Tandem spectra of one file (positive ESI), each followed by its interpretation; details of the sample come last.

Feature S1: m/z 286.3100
strong (>30%): 43.053 [C3H7+] 57.069 [C4H9+] 71.085 [C5H11+]
medium (5-30%): 85.100 [C6H13+] 286.310 [C18H40NO+ (precursor)]
weak (<5%): 41.038 55.054 69.069 83.084
Result: Composition C18H40NO+; not identified further. Confidence 1.00. Eluted at 416 s.

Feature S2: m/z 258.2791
strong (>30%): 43.053 [C3H7+] 57.069 [C4H9+]
medium (5-30%): 69.070 [C5H9+ loss of C11H27NO] 71.085 [C5H11+ loss of C11H25NO] 85.100 [C6H13+ loss of C10H23NO] 258.279 [C16H36NO+ (precursor)]
weak (<5%): 41.038 55.054 [C4H7+]
Result: Composition C16H36NO+; not identified further. Confidence 0.99. Eluted at 416 s.

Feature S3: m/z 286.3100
strong (>30%): 43.053 [C3H7+] 57.069 [C4H9+]
medium (5-30%): 41.038 [C3H5+] 55.054 [C4H7+] 71.085 [C5H11+]
Result: Composition C18H40NO+; not identified further. Confidence 0.93. Eluted at 420 s.

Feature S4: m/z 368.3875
strong (>30%): 43.053 [C3H7+] 46.028 [CH4NO+] 57.069 [C4H9+]
medium (5-30%): 41.038 [C3H5+] 55.054 [C4H7+] 56.048 [C3H6N+] 69.069 [C5H9+] 70.065 [C4H8N+] 71.085 [C5H11+] 84.080 [C5H10N+] 88.075 [C4H10NO+] 144.138 [C8H18NO+]
weak (<5%): 58.064 60.044 67.054 [C5H7+] 74.060 83.084 85.101 102.091 [C5H12NO+] 111.117 116.106 256.264 368.387 [C24H50NO+ (precursor)]
Result: Likely formula C24H49NO ([M+H]+, ion C24H50NO+). Confidence 0.96. Eluted at 417 s.
Ranked candidates for C24H49NO [M+H]+: 2-ethyl-N,N-bis(2-ethylhexyl)hexanamide, CCCCC(CC)CN(CC(CC)CCCC)C(=O)C(CC)CCCC: 11%; not listed: 89%

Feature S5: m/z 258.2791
strong (>30%): 41.038 [C3H5+] 43.053 [C3H7+] 57.070 [C4H9+]
weak (<5%): 71.085
Result: Composition C16H36NO+; not identified further. Confidence 0.96. Eluted at 416 s.

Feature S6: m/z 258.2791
strong (>30%): 43.053 [C3H7+] 57.069 [C4H9+] 71.085 [C5H11+ loss of C11H25NO]
medium (5-30%): 85.100 [C6H13+ loss of C10H23NO] 258.280 [C16H36NO+ (precursor)]
weak (<5%): 41.038 83.085 97.101
Result: Composition C16H36NO+; not identified further. Confidence 0.99. Eluted at 419 s.

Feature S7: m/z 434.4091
strong (>30%): 307.275 [C19H35N2O+ loss of C8H17N] 434.410 [C27H52N3O+ (precursor)]
medium (5-30%): 186.222 [C12H28N+] 305.259 [C19H33N2O+ loss of C8H19N] 322.284 [C19H36N3O+ loss of C8H16]
weak (<5%): 128.142 147.079
Result: Ion formula probably C27H52N3O+. Confidence 0.89. Eluted at 418 s.

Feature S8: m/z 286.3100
strong (>30%): 43.053 [C3H7+] 57.069 [C4H9+]
medium (5-30%): 41.038 [C3H5+] 55.054 [C4H7+] 71.085 [C5H11+]
Result: Composition C18H40NO+; not identified further. Confidence 0.93. Eluted at 416 s.

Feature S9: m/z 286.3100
strong (>30%): 43.053 [C3H7+] 57.069 [C4H9+] 71.085 [C5H11+]
medium (5-30%): 55.054 [C4H7+] 85.100 [C6H13+] 286.310 [C18H40NO+ (precursor)]
weak (<5%): 41.038 69.069 83.084
Result: Composition C18H40NO+; not identified further. Confidence 1.00. Eluted at 420 s.

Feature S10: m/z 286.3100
strong (>30%): 43.053 [C3H7+] 57.069 [C4H9+] 71.085 [C5H11+] 85.100 [C6H13+]
medium (5-30%): 286.310 [C18H40NO+ (precursor)]
weak (<5%): 41.038 55.054 69.069 83.085
Result: Composition C18H40NO+; not identified further. Confidence 1.00. Eluted at 419 s.

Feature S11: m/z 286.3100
strong (>30%): 43.053 [C3H7+] 57.069 [C4H9+] 71.085 [C5H11+] 85.100 [C6H13+]
medium (5-30%): 286.310 [C18H40NO+ (precursor)]
weak (<5%): 41.038 55.054 69.069 83.084
Result: Composition C18H40NO+; not identified further. Confidence 1.00. Eluted at 421 s.

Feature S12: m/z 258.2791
strong (>30%): 41.038 [C3H5+] 43.053 [C3H7+] 57.069 [C4H9+]
weak (<5%): 71.086
Result: Composition C16H36NO+; not identified further. Confidence 0.96. Eluted at 417 s.

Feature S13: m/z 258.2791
strong (>30%): 43.053 [C3H7+] 57.069 [C4H9+]
medium (5-30%): 41.038 [C3H5+] 71.086 [C5H11+ loss of C11H25NO]
weak (<5%): 55.054
Result: Composition C16H36NO+; not identified further. Confidence 0.96. Eluted at 419 s.

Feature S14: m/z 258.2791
strong (>30%): 41.038 [C3H5+] 43.053 [C3H7+] 57.069 [C4H9+]
medium (5-30%): 55.054 [C4H7+] 69.069 [C5H9+ loss of C11H27NO]
weak (<5%): 71.083
Result: Composition C16H36NO+; not identified further. Confidence 0.96. Eluted at 420 s.

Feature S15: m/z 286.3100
strong (>30%): 43.053 [C3H7+] 57.069 [C4H9+]
medium (5-30%): 41.038 [C3H5+] 71.085 [C5H11+]
weak (<5%): 55.054 [C4H7+]
Result: Composition C18H40NO+; not identified further. Confidence 0.93. Eluted at 419 s.

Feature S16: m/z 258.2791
strong (>30%): 43.053 [C3H7+] 57.069 [C4H9+] 71.085 [C5H11+ loss of C11H25NO]
medium (5-30%): 41.038 [C3H5+] 85.100 [C6H13+ loss of C10H23NO] 258.278 [C16H36NO+ (precursor)]
Result: Composition C16H36NO+; not identified further. Confidence 0.99. Eluted at 417 s.

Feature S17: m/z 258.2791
strong (>30%): 43.053 [C3H7+] 57.069 [C4H9+] 71.085 [C5H11+ loss of C11H25NO]
medium (5-30%): 85.100 [C6H13+ loss of C10H23NO] 258.279 [C16H36NO+ (precursor)]
weak (<5%): 41.038 [C3H5+] 55.054
Result: Composition C16H36NO+; not identified further. Confidence 0.99. Eluted at 420 s.

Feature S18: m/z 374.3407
strong (>30%): 374.341 [C25H44NO+ (precursor)]
medium (5-30%): 43.053 57.069 [C4H9+] 71.084 [C5H11+] 85.100 [C6H13+] 122.060 [C7H8NO+] 150.091 [C9H12NO+]
weak (<5%): 43.017 44.048 83.085 91.054 104.049 105.049 132.079 135.079 288.224
Result: Likely formula C25H43NO ([M+H]+, ion C25H44NO+). Confidence 0.88. Eluted at 417 s.
Ranked candidates for C25H43NO [M+H]+: N-octadecylbenzamide, CCCCCCCCCCCCCCCCCCNC(=O)c1ccccc1: 12%; not listed: 88%

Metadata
Instrument: 6540 Q-TOF LC/MS
Sample: run type: blank
Project: Phaeobacter and mutant time series 17 and 72 hours
